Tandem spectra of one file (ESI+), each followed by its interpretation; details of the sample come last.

{"title": 1, "precursor_mz": 762.5282, "charge": "1+", "peak_list": [[81.0702, 9, "C6H9+"], [86.0965, 4], [91.0544, 6, "C7H7+"], [93.0700, 6, "C7H9+"], [95.0856, 6, "C7H11+"], [184.0728, 100, "C5H15NO4P+"], [185.0765, 6], [313.2723, 7], [573.4858, 98], [621.4849, 23, "C34H70O7P+ (C6H7NO3 lost)"], [762.5383, 17, "C40H77NO10P+ (precursor)"]]}
Annotation: Ion formula C40H77NO10P+; adduct and structure open. Elutes at 422 s. Energy setting: 25.

{"title": 2, "precursor_mz": 930.8438, "charge": "1+", "peak_list": [[76.1055, 44], [81.0702, 51, "C6H9+"], [88.1121, 46, "C5H14N+"], [95.0856, 50, "C7H11+"], [102.1277, 68, "C6H16N+"], [109.1010, 45, "C8H13+"], [110.9457, 43], [184.0730, 53, "C9H12O4+•"], [256.8459, 42], [293.2100, 100], [301.2364, 80], [603.5328, 82], [631.5710, 80], [698.0490, 38], [810.4482, 78]]}
Annotation: The ion is best explained as C59H112NO6+. Elutes at 423 s. Energy setting: 25.

{"title": 3, "precursor_mz": 587.4283, "charge": "1+", "peak_list": [[81.0703, 18, "C6H9+"], [93.0703, 17, "C7H9+"], [95.0858, 24, "C7H11+"], [105.0701, 20, "C8H9+"], [107.0860, 23, "C8H11+"], [109.0650, 16, "C7H9O+"], [109.1013, 22, "C8H13+"], [121.1012, 15, "C9H13+"], [123.0802, 13, "C8H11O+"], [123.1167, 56, "C9H15+"], [133.0645, 100, "C9H9O+"], [135.0804, 15, "C9H11O+"], [137.0960, 21, "C9H13O+"], [149.0741, 11], [151.0756, 11, "C9H11O2+"], [163.0748, 16, "C10H11O2+"], [163.1118, 12, "C11H15O+"], [165.1270, 11, "C11H17O+"], [271.1701, 11, "C18H23O2+"], [331.1901, 17, "C20H27O4+"], [457.3844, 11, "C34H49+ (C2H10O6 lost)"], [569.4302, 15]]}
Annotation: Ion formula C36H59O6+; adduct and structure open. Elutes at 427 s. Energy setting: 25.

{"title": 4, "precursor_mz": 840.5724, "charge": "1+", "peak_list": [[81.0703, 7, "C6H9+"], [95.0859, 8, "C7H11+"], [184.0730, 50, "C5H15NO4P+"], [337.2728, 100, "C21H37O3+"], [339.2882, 17], [387.2885, 9, "C25H39O3+"], [389.3040, 76, "C25H41O3+"], [840.5746, 6, "C46H83NO10P+ (precursor)"]]}
Annotation: C46H83NO10P+; most likely C46H82NO10P as [M+H]+. No structure assigned. Elutes at 428 s. Energy setting: 25.

{"title": 5, "precursor_mz": 797.5307, "charge": "1+", "peak_list": [[81.0703, 5, "C6H9+"], [95.0859, 5, "C7H11+"], [121.1012, 5, "C9H13+"], [184.0730, 6], [203.1792, 4, "C15H23+"], [269.2261, 4, "C20H29+"], [339.2885, 100, "C21H39O3+"], [361.2728, 31, "C23H37O3+"]]}
Annotation: C44H78O10P+; most likely C44H77O10P as [M+H]+. No structure assigned. Likely class: Glycerophospholipids. Elutes at 428 s. Energy setting: 25.

{"title": 6, "precursor_mz": 697.5251, "charge": "1+", "peak_list": [[86.0957, 14, "C5H12N+"], [146.9816, 12, "C2H5NaO4P+"], [514.4586, 100, "C32H61NNaO2+ (C5H14NO4P lost)"], [638.4513, 82, "C34H66NNaO6P+ (C3H9N lost)"], [697.5247, 31, "C37H75N2NaO6P+ (precursor)"]]}
Annotation: Lipid SM 32:1;O2 (C37H75N2O6P, [M+Na]+); chains and positions are not fixed. Elutes at 428 s. Energy setting: 25.

{"title": 7, "precursor_mz": 793.4963, "charge": "1+", "peak_list": [[184.0730, 6], [195.0025, 100, "C3H9NaO6P+"], [599.5026, 14], [621.4846, 15], [793.4968, 16, "C42H75NaO10P+ (precursor)"]]}
Annotation: C42H75NaO10P+; most likely C42H75O10P as [M+Na]+. No structure assigned. Elutes at 429 s. Energy setting: 25.

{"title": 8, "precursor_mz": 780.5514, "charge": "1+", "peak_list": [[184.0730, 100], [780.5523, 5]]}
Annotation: Ion formula C42H80NNaO8P+; adduct and structure open. Likely class: Glycerophospholipids. This ion alone may not settle the call. Elutes at 430 s. Energy setting: 25.

{"title": 9, "precursor_mz": 818.5886, "charge": "1+", "peak_list": [[81.0704, 8, "C6H9+"], [83.0860, 5, "C6H11+"], [86.0969, 9, "C5H12N+"], [91.0543, 4, "C7H7+"], [93.0699, 4, "C7H9+"], [95.0857, 9, "C7H11+"], [98.0603, 8, "C5H8NO+"], [109.1011, 6, "C8H13+"], [121.1010, 4, "C9H13+"], [162.9553, 15], [184.0730, 75, "C5H15NO4P+"], [185.0767, 5], [313.2723, 10], [337.2729, 92, "C21H37O3+"], [339.2884, 100, "C21H39O3+"], [385.2714, 8, "C18H42O6P+"], [601.5135, 7], [623.5026, 60], [759.4351, 20]]}
Annotation: Lipid PS 38:1 (C44H84NO10P, [M+H]+); chains and positions are not fixed. Elutes at 439 s. Energy setting: 25.

{"title": 10, "precursor_mz": 557.4553, "charge": "1+", "peak_list": [[109.1013, 100, "C8H13+"], [127.1117, 20, "C8H15O+"], [175.1114, 4, "C12H15O+"], [221.1533, 21, "C14H21O2+"], [301.2164, 18, "C20H29O2+"]]}
Annotation: Ion formula C36H61O4+; adduct and structure open. Elutes at 439 s. Energy setting: 25.

{"title": 11, "precursor_mz": 704.5214, "charge": "1+", "peak_list": [[184.0729, 100, "C5H15NO4P+"], [704.5211, 4, "C38H75NO8P+ (precursor)"]]}
Annotation: PC 30:1, C38H74NO8P, [M+H]+; phosphatidylcholine by its class-specific fragments. Elutes at 441 s. Energy setting: 25.

{"title": 12, "precursor_mz": 842.5081, "charge": "1+", "peak_list": [[86.0968, 23, "C5H12N+"], [162.9554, 34, "C2H5KO4P+"], [184.0730, 100], [659.4480, 14], [783.4359, 60, "C43H69KO8P+ (C3H9N lost)"], [842.5058, 23, "C46H78KNO8P+ (precursor)"]]}
Annotation: Lipid PC 38:7 (C46H78NO8P, [M+K]+); chains and positions are not fixed. This ion alone may not settle the call. Elutes at 441 s. Energy setting: 25.

{"title": 13, "precursor_mz": 926.5725, "charge": "1+", "peak_list": [[79.0543, 5, "C6H7+"], [81.0704, 15, "C6H9+"], [91.0543, 5, "C7H7+"], [93.0700, 7, "C7H9+"], [95.0856, 10, "C7H11+"], [97.1013, 8, "C7H13+"], [109.1011, 9, "C8H13+"], [121.1006, 6, "C9H13+"], [135.1166, 5, "C10H15+"], [145.1015, 4, "C11H13+"], [159.1170, 5, "C12H15+"], [184.0724, 5], [265.2523, 7, "C18H33O+"], [305.9790, 7], [337.2736, 11, "C21H37O3+"], [339.2876, 10], [599.5022, 14, "C39H67O4+"], [601.5201, 6, "C39H69O4+"], [623.5013, 5, "C34H72O7P+"], [627.5289, 9], [629.5569, 18, "C44H71NO+•"], [649.5190, 100]]}
Annotation: Level 3: PI 40:7 | C49H81O13P | [M+NH4]+. Sum composition; the individual chains are not resolved. Elutes at 442 s. Energy setting: 25.

{"title": 14, "precursor_mz": 301.2154, "charge": "1+", "peak_list": [[93.0701, 5, "C7H9+"], [109.1013, 100, "C8H13+ (C12H16O2 lost)"], [127.1116, 12, "C8H15O+ (C12H14O lost)"], [175.1120, 9, "C12H15O+ (C8H14O lost)"], [227.1421, 4], [301.2154, 28, "C20H29O2+ (precursor)"]]}
Annotation: Ion formula C20H29O2+; adduct and structure open. Elutes at 443 s. Energy setting: 25.

{"title": 15, "precursor_mz": 512.5029, "charge": "1+", "peak_list": [[256.2628, 35, "C16H34NO+"], [274.2735, 1, "C16H36NO2+"], [283.2624, 30, "C18H35O2+"], [512.5026, 100, "C32H66NO3+ (precursor)"]]}
Annotation: Ion formula C32H66NO3+; adduct and structure open. Elutes at 443 s. Energy setting: 25.

{"title": 16, "precursor_mz": 383.3300, "charge": "1+", "peak_list": [[81.0703, 4, "C6H9+"], [83.0859, 1, "C6H11+"], [95.0856, 2, "C7H11+"], [97.0652, 1, "C6H9O+"], [107.0491, 1], [109.1012, 2, "C8H13+"], [111.1168, 1], [121.1009, 1, "C9H13+"], [135.1164, 1, "C10H15+"], [137.1321, 1, "C10H17+"], [149.1324, 1, "C11H17+"], [157.1007, 1], [161.0958, 1, "C11H13O+"], [163.1485, 2, "C12H19+"], [175.1119, 2, "C12H15O+"], [177.1271, 1], [177.1628, 1], [191.1791, 1, "C14H23+ (C13H20O lost)"], [229.1580, 1], [247.2415, 6, "C18H31+ (C9H12O lost)"], [365.3191, 2], [383.3298, 100, "C27H43O+ (precursor)"]]}
Annotation: Tentative: Cholest-4,6-Dien-3-One (C27H42O, [M+H]+), CC(C)CCCC(C)C1CCC2C3C=CC4=CC(=O)CCC4(C)C3CCC12C, or a close isomer. Could also be CC(C)CCCC(C)C1CCC2C3=CC=C4CC(=O)CCC4(C)C3CCC21C. Elutes at 444 s. Energy setting: 25.

{"title": 17, "precursor_mz": 738.5442, "charge": "1+", "peak_list": [[184.0730, 100, "C5H15NO4P+"], [597.4813, 37], [738.5411, 4, "C42H77NO7P+ (precursor)"]]}
Annotation: C42H77NO7P+; most likely C42H76NO7P as [M+H]+. No structure assigned. Elutes at 446 s. Energy setting: 25.

{"title": 18, "precursor_mz": 928.8291, "charge": "1+", "peak_list": [[81.0703, 30, "C6H9+"], [83.0863, 16, "C6H11+"], [88.1124, 100, "C5H14N+"], [95.0859, 28, "C7H11+"], [109.1014, 22, "C8H13+"], [110.9425, 18], [121.1011, 19, "C9H13+"], [123.1166, 21, "C9H15+"], [135.1164, 15, "C10H15+"], [184.0732, 45, "C9H12O4+•"], [206.2248, 14], [293.2106, 64, "C18H29O3+"], [301.2367, 41, "C17H33O4+"], [320.1895, 14], [337.2728, 14, "C21H37O3+"], [599.5017, 21, "C39H67O4+"], [601.5157, 87], [623.5020, 40], [629.5593, 87], [631.5638, 53], [651.5252, 30], [680.5693, 13]]}
Annotation: Level 4: C59H110NO6+. Elutes at 447 s. Energy setting: 25.

{"title": 19, "precursor_mz": 840.5743, "charge": "1+", "peak_list": [[81.0703, 6, "C6H9+"], [95.0860, 6, "C7H11+"], [184.0730, 39, "C5H15NO4P+"], [339.2885, 100, "C21H39O3+"], [387.2882, 56], [623.5016, 9], [651.5255, 15]]}
Annotation: Lipid PS 40:4 (C46H82NO10P, [M+H]+); chains and positions are not fixed. Elutes at 453 s. Energy setting: 25.

{"title": 20, "precursor_mz": 727.5727, "charge": "1+", "peak_list": [[184.0729, 100, "C5H15NO4P+"]]}
Annotation: C41H80N2O6P+; most likely C41H79N2O6P as [M+H]+. No structure assigned. Elutes at 456 s. Energy setting: 25.

{"title": 21, "precursor_mz": 594.4847, "charge": "1+", "peak_list": [[86.0968, 4, "C5H12N+"], [104.1072, 100, "C5H14NO+"], [184.0730, 12, "C5H15NO4P+"], [594.4847, 55, "C32H69NO6P+ (precursor)"]]}
Annotation: Ion formula C32H69NO6P+; adduct and structure open. Elutes at 456 s. Energy setting: 25.

{"title": 22, "precursor_mz": 752.5194, "charge": "1+", "peak_list": [[86.0968, 15, "C5H12N+"], [146.9814, 36, "C2H5NaO4P+"], [184.0730, 100], [547.4709, 14], [569.4528, 42], [693.4456, 23, "C37H67NaO8P+ (C3H9N lost)"], [752.5190, 28, "C40H76NNaO8P+ (precursor)"]]}
Annotation: Ion formula C40H76NNaO8P+; adduct and structure open. Likely class: Glycerophospholipids. Elutes at 458 s. Energy setting: 25.

{"title": 23, "precursor_mz": 820.5853, "charge": "1+", "peak_list": [[86.0968, 5, "C5H12N+"], [184.0730, 100, "C5H15NO4P+"], [820.5812, 7, "C47H83NO8P+ (precursor)"]]}
Annotation: Ion formula C47H83NO8P+; adduct and structure open. Elutes at 463 s. Energy setting: 25.

{"title": 24, "precursor_mz": 778.5352, "charge": "1+", "peak_list": [[86.0968, 27, "C5H12N+"], [146.9814, 77, "C2H5NaO4P+"], [184.0730, 82], [465.2375, 4, "C23H39NaO6P+"], [573.4863, 28], [595.4687, 100], [719.4611, 57, "C39H69NaO8P+ (C3H9N lost)"], [778.5345, 64, "C42H78NNaO8P+ (precursor)"]]}
Annotation: C42H78NNaO8P+; most likely C42H78NO8P as [M+Na]+. No structure assigned. Elutes at 464 s. Energy setting: 25.

{"title": 25, "precursor_mz": 771.5159, "charge": "1+", "peak_list": [[81.0704, 10, "C6H9+"], [83.0859, 6, "C6H11+"], [85.1016, 6, "C6H13+"], [91.0545, 8, "C7H7+"], [93.0703, 5, "C7H9+"], [95.0859, 15, "C7H11+"], [105.0700, 6, "C8H9+"], [109.1013, 8, "C8H13+"], [119.0856, 9, "C9H11+"], [121.1011, 4, "C9H13+"], [123.1168, 5, "C9H15+"], [133.1009, 7, "C10H13+"], [184.0731, 10], [203.1791, 11, "C15H23+"], [239.2364, 5, "C16H31O+"], [269.2256, 11], [287.2359, 6], [313.2728, 94], [361.2725, 6], [367.2832, 6], [599.5026, 100, "C39H67O4+ (C3H9O6P lost)"]]}
Annotation: C42H76O10P+; most likely C42H75O10P as [M+H]+. No structure assigned. Likely class: Glycerophospholipids. Elutes at 465 s. Energy setting: 25.

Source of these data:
Source: Mus musculus
MS platform: Thermo Q Exactive Plus Orbitrap
Material: liver
Method: positive mode, reversed phase C18
Genotype: wild type
Treatment: 24 h fasting then N-acetylcysteine
Time: 3 h NAC
Sample: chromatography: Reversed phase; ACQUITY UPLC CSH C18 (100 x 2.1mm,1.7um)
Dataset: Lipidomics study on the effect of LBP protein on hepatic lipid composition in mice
